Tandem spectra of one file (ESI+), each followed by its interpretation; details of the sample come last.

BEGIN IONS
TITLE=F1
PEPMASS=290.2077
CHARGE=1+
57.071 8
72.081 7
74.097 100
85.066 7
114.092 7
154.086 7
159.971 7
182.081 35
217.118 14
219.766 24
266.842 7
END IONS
Ion formula C13H28N3O4+; adduct and structure open. This ion alone may not settle the call. Observed at 70 s.
Fragment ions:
- 57.071 = C4H9+
- 72.081 = C4H10N+
- 74.097 = C4H12N+
- 114.092 = C6H12NO+
- 154.086 = C8H12NO2+
- 217.118 = C9H17N2O4+

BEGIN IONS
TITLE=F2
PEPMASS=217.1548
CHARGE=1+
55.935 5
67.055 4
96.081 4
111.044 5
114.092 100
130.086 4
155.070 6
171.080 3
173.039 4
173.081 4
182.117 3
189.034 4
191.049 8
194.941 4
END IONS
C10H21N2O3+; most likely C10H20N2O3 as [M+H]+. No structure assigned. Observed at 108 s.
Fragment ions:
- 111.044 = C6H7O2+
- 114.092 = C6H12NO+
- 130.086 = C6H12NO2+

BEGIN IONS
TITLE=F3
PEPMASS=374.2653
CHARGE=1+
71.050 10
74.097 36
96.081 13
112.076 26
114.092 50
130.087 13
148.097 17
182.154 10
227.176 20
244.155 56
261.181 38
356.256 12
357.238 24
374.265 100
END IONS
C18H36N3O5+; most likely C18H35N3O5 as [M+H]+. No structure assigned. Observed at 91 s.
Possible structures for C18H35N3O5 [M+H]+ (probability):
- 6-amino-7-(6-aminohexanoylamino)dodecanedioic acid, NCCCCCC(=O)NC(CCCCC(=O)O)C(N)CCCCC(=O)O (12%)
- NCCCCCC(=O)NCCCCCC(=O)NCCCC(O)CC(=O)O (in silico) (6%)
- other (82%)
Fragment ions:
- 71.050 = C4H7O+
- 74.097 = C4H12N+
- 96.081 = C6H10N+
- 112.076 = C6H10NO+
- 114.092 = C6H12NO+
- 130.087 = C6H12NO2+
- 148.097 = C6H14NO3+
- 182.154 = C11H20NO+
- 227.176 = C12H23N2O2+
- 244.155 = C12H22NO4+
- 261.181 = C12H25N2O4+
- 356.256 = C18H34N3O4+
- 357.238 = C18H33N2O5+
- 374.265 = C18H36N3O5+ precursor

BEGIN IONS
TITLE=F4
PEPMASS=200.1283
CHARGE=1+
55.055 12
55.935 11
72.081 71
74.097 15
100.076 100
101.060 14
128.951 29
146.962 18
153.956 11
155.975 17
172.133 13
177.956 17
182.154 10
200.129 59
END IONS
Ion formula C10H18NO3+; adduct and structure open. Observed at 110 s.
Fragment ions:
- 55.055 = C4H7+
- 72.081 = C4H10N+
- 74.097 = C4H12N+
- 100.076 = C5H10NO+
- 101.060 = C5H9O2+
- 172.133 = C9H18NO2+
- 200.129 = C10H18NO3+ precursor

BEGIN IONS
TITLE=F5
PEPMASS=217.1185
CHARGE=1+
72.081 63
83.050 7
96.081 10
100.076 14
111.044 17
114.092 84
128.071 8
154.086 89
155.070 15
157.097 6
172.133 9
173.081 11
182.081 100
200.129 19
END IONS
Ion formula C9H17N2O4+; adduct and structure open. Observed at 70 s.
Fragment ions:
- 72.081 = C4H10N+
- 83.050 = C5H7O+
- 96.081 = C6H10N+
- 100.076 = C5H10NO+
- 111.044 = C6H7O2+
- 114.092 = C6H12NO+
- 128.071 = C6H10NO2+
- 154.086 = C8H12NO2+
- 155.070 = C8H11O3+
- 157.097 = C7H13N2O2+
- 173.081 = C8H13O4+
- 182.081 = C9H12NO3+

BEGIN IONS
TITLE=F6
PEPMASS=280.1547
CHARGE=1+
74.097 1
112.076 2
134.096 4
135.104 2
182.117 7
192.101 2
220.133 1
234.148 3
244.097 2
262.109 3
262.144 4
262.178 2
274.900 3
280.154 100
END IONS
Ion formula C15H22NO4+; adduct and structure open. Observed at 62 s.
Fragment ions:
- 74.097 = C4H12N+
- 112.076 = C6H10NO+
- 134.096 = C9H12N+
- 135.104 = C9H13N+•
- 182.117 = C10H16NO2+
- 262.144 = C15H20NO3+
- 280.154 = C15H22NO4+ precursor

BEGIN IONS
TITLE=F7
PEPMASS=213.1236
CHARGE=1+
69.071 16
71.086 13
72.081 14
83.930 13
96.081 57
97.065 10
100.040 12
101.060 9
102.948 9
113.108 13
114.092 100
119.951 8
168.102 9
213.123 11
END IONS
Ion formula C10H17N2O3+; adduct and structure open. Observed at 88 s.
Fragment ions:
- 69.071 = C5H9+
- 71.086 = C5H11+
- 72.081 = C4H10N+
- 96.081 = C6H10N+
- 97.065 = C6H9O+
- 100.040 = C4H6NO2+
- 101.060 = C5H9O2+
- 113.108 = C6H13N2+
- 114.092 = C6H12NO+
- 168.102 = C9H14NO2+
- 213.123 = C10H17N2O3+ precursor

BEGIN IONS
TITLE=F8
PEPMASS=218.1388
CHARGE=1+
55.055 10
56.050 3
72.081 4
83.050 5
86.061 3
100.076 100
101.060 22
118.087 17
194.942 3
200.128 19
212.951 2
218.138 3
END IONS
Ion formula C10H20NO4+; adduct and structure open. Observed at 110 s.
Fragment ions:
- 55.055 = C4H7+
- 72.081 = C4H10N+
- 83.050 = C5H7O+
- 100.076 = C5H10NO+
- 101.060 = C5H9O2+
- 118.087 = C5H12NO2+
- 200.128 = C10H18NO3+
- 218.138 = C10H20NO4+ precursor

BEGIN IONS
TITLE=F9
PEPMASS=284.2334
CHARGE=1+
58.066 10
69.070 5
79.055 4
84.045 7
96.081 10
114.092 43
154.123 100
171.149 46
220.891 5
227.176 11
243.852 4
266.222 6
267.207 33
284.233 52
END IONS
C15H30N3O2+; most likely C15H29N3O2 as [M+H]+. No structure assigned. Observed at 101 s.
Fragment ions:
- 58.066 = C3H8N+
- 69.070 = C5H9+
- 79.055 = C6H7+
- 84.045 = C4H6NO+
- 96.081 = C6H10N+
- 114.092 = C6H12NO+
- 154.123 = C9H16NO+
- 171.149 = C9H19N2O+
- 227.176 = C12H23N2O2+
- 267.207 = C15H27N2O2+
- 284.233 = C15H30N3O2+ precursor

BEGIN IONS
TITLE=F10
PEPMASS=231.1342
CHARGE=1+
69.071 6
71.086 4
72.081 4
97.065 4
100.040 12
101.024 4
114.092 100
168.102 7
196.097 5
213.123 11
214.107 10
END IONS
Level 3: related to the [M+H]+ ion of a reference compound, NCCCCNC(=O)CCC(=O)O, with +C2H2O (+42.0106 Da). Formula C10H18N2O4, [M+H]+. The link is tentative. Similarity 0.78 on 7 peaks. Observed at 88 s.
Fragment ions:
- 72.081 = C4H10N+
- 97.065 = C6H9O+
- 100.040 = C4H6NO2+
- 101.024 = C4H5O3+
- 114.092 = C6H12NO+
- 168.102 = C9H14NO2+
- 196.097 = C10H14NO3+
- 214.107 = C10H16NO4+

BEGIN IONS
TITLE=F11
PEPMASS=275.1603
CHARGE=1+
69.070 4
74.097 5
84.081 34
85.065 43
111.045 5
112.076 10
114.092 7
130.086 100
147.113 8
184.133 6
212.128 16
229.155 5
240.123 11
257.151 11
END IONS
Ion formula C12H23N2O5+; adduct and structure open. Observed at 104 s.
Fragment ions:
- 74.097 = C4H12N+
- 84.081 = C5H10N+
- 85.065 = C5H9O+
- 111.045 = C6H7O2+
- 112.076 = C6H10NO+
- 114.092 = C6H12NO+
- 130.086 = C6H12NO2+
- 147.113 = C6H15N2O2+
- 184.133 = C10H18NO2+
- 212.128 = C11H18NO3+
- 229.155 = C11H21N2O3+
- 240.123 = C12H18NO4+
- 257.151 = C12H21N2O4+

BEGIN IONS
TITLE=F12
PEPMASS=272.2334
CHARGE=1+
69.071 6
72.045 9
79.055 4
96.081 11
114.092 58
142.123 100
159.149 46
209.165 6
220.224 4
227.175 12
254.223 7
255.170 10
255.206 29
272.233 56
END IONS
C14H30N3O2+; most likely C14H29N3O2 as [M+H]+. No structure assigned. Observed at 84 s.
Possible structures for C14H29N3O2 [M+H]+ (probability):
- CN(C)C(=O)CCCCCNC(=O)CCCCCN (in silico) (10%)
- 6-amino-N-[6-(ethylamino)-6-oxohexyl]hexanamide, CCNC(=O)CCCCCNC(=O)CCCCCN (9%)
- other (81%)
Fragment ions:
- 69.071 = C5H9+
- 72.045 = C3H6NO+
- 79.055 = C6H7+
- 96.081 = C6H10N+
- 114.092 = C6H12NO+
- 142.123 = C8H16NO+
- 159.149 = C8H19N2O+
- 209.165 = C12H21N2O+
- 227.175 = C12H23N2O2+
- 254.223 = C14H28N3O+
- 272.233 = C14H30N3O2+ precursor

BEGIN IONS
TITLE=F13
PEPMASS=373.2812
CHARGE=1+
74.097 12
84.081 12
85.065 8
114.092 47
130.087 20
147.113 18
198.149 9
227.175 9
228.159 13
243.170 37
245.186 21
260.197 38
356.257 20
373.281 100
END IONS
C18H37N4O4+; most likely C18H36N4O4 as [M+H]+. No structure assigned. Likely class: Carboxylic acids and derivatives. Observed at 77 s.
Fragment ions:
- 74.097 = C4H12N+
- 84.081 = C5H10N+
- 85.065 = C5H9O+
- 114.092 = C6H12NO+
- 130.087 = C6H12NO2+
- 147.113 = C6H15N2O2+
- 198.149 = C11H20NO2+
- 227.175 = C12H23N2O2+
- 228.159 = C12H22NO3+
- 243.170 = C12H23N2O3+
- 245.186 = C12H25N2O3+
- 260.197 = C12H26N3O3+
- 373.281 = C18H37N4O4+ precursor

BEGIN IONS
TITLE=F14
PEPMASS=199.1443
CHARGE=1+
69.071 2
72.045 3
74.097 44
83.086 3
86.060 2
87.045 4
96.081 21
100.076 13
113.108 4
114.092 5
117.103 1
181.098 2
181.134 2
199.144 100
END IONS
Ion formula C10H19N2O2+; adduct and structure open. Observed at 63 s.
Fragment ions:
- 72.045 = C3H6NO+
- 74.097 = C4H12N+
- 83.086 = C6H11+
- 87.045 = C4H7O2+
- 96.081 = C6H10N+
- 100.076 = C5H10NO+
- 113.108 = C6H13N2+
- 114.092 = C6H12NO+
- 181.134 = C10H17N2O+
- 199.144 = C10H19N2O2+ precursor

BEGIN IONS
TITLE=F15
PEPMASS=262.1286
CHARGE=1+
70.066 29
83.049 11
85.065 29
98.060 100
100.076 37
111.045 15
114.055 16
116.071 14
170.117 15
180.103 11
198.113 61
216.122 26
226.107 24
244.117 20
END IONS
C11H20NO6+; most likely C11H19NO6 as [M+H]+. No structure assigned. Observed at 99 s.
Fragment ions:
- 70.066 = C4H8N+
- 83.049 = C5H7O+
- 85.065 = C5H9O+
- 98.060 = C5H8NO+
- 100.076 = C5H10NO+
- 111.045 = C6H7O2+
- 114.055 = C5H8NO2+
- 116.071 = C5H10NO2+
- 180.103 = C10H14NO2+
- 198.113 = C10H16NO3+
- 226.107 = C11H16NO4+

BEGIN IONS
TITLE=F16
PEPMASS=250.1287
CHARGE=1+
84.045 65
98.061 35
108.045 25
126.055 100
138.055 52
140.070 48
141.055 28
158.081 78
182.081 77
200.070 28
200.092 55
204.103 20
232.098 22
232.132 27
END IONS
C10H20NO6+; most likely C10H19NO6 as [M+H]+. No structure assigned. Observed at 76 s.
Fragment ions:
- 84.045 = C4H6NO+
- 98.061 = C5H8NO+
- 108.045 = C6H6NO+
- 126.055 = C6H8NO2+
- 138.055 = C7H8NO2+
- 140.070 = C7H10NO2+
- 141.055 = C7H9O3+
- 158.081 = C7H12NO3+
- 182.081 = C9H12NO3+
- 200.092 = C9H14NO4+

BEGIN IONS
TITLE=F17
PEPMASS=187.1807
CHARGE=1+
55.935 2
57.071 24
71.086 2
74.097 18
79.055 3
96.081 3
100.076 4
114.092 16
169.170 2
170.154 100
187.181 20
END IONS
C10H23N2O+; most likely C10H22N2O as [M+H]+. No structure assigned. Observed at 93 s.
Fragment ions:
- 57.071 = C4H9+
- 74.097 = C4H12N+
- 100.076 = C5H10NO+
- 114.092 = C6H12NO+
- 170.154 = C10H20NO+
- 187.181 = C10H23N2O+ precursor

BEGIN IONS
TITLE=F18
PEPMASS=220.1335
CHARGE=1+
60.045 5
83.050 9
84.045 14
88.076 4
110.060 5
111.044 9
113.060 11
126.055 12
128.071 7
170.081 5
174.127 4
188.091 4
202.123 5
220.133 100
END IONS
Ion formula C13H18NO2+; adduct and structure open. Observed at 59 s.
Fragment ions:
- 60.045 = C2H6NO+
- 83.050 = C5H7O+
- 84.045 = C4H6NO+
- 88.076 = C4H10NO+
- 110.060 = C6H8NO+
- 111.044 = C6H7O2+
- 113.060 = C6H9O2+
- 126.055 = C6H8NO2+
- 128.071 = C6H10NO2+
- 174.127 = C12H16N+
- 202.123 = C13H16NO+
- 220.133 = C13H18NO2+ precursor

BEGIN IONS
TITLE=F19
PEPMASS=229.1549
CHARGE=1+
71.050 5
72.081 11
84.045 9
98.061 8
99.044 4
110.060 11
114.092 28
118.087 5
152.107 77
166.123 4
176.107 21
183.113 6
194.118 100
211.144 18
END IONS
Tentative composition C11H21N2O3+. Observed at 111 s.
Fragment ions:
- 71.050 = C4H7O+
- 72.081 = C4H10N+
- 84.045 = C4H6NO+
- 98.061 = C5H8NO+
- 110.060 = C6H8NO+
- 114.092 = C6H12NO+
- 118.087 = C5H12NO2+
- 152.107 = C9H14NO+
- 166.123 = C10H16NO+
- 176.107 = C11H14NO+
- 183.113 = C9H15N2O2+
- 194.118 = C11H16NO2+
- 211.144 = C11H19N2O2+

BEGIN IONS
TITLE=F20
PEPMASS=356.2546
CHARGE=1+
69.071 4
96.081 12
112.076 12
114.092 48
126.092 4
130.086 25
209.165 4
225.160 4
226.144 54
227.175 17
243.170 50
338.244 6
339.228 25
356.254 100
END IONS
Ion formula C18H34N3O4+; adduct and structure open. Observed at 106 s.
Fragment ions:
- 69.071 = C5H9+
- 96.081 = C6H10N+
- 112.076 = C6H10NO+
- 114.092 = C6H12NO+
- 126.092 = C7H12NO+
- 130.086 = C6H12NO2+
- 209.165 = C12H21N2O+
- 225.160 = C12H21N2O2+
- 226.144 = C12H20NO3+
- 227.175 = C12H23N2O2+
- 243.170 = C12H23N2O3+
- 338.244 = C18H32N3O3+
- 339.228 = C18H31N2O4+
- 356.254 = C18H34N3O4+ precursor

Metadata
Source given for the study: environmental samples
MS platform: Q Exactive
Study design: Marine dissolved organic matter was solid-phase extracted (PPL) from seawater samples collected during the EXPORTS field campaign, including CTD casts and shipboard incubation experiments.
Setting: shipboard incubation experiment
Method: LC-MS/MS positive mode, Q Exactive
Material: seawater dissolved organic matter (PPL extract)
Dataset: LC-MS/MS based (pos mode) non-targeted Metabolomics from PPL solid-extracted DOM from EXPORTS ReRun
